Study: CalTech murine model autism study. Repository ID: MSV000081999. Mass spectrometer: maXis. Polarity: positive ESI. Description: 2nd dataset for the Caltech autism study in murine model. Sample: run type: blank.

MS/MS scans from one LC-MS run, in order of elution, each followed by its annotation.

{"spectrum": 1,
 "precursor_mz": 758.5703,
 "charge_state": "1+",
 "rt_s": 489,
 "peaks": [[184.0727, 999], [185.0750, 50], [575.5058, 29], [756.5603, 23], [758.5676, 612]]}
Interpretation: Fragments are those of a phosphatidylcholine. Mass fits PC 34:2, C42H80NO8P, as [M+H]+.

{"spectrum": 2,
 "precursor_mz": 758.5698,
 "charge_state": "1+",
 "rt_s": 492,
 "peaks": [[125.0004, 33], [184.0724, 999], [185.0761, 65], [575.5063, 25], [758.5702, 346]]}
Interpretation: Fragments are those of a phosphatidylcholine. Mass fits PC 34:2, C42H80NO8P, as [M+H]+.

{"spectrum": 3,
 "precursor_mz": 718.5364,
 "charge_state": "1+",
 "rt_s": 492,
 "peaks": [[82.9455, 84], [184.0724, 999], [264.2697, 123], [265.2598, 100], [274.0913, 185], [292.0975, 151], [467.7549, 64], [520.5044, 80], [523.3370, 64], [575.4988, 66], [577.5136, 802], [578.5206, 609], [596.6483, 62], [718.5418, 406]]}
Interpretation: Fragments: 520.5044 C34H66NO2+, 264.2697 C18H34N+, 184.0724 C5H15NO4P+. The ion is C39H77NO8P+. Class: Glycerophospholipids. Estimated probability 0.98.

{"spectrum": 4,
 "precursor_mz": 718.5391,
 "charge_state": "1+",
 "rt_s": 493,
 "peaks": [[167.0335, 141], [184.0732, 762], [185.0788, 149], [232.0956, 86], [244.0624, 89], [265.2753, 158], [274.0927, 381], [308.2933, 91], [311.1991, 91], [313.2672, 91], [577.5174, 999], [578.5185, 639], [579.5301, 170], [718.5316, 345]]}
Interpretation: The ion is C39H77NO8P+. Class: Glycerophospholipids. Estimated probability 0.98.

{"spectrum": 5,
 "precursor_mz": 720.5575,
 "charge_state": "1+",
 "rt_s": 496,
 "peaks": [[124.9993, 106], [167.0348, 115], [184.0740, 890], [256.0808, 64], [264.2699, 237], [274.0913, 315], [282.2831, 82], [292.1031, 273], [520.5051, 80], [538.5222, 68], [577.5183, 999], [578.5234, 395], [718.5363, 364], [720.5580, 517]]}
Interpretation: Fragments: 577.5183 C37H69O4+, 264.2699 C18H34N+, 167.0348 C8H7O4+, 124.9993 C2H6O4P+. PC 31:0, C39H78NO8P, [M+H]+; phosphatidylcholine by its class-specific fragments.
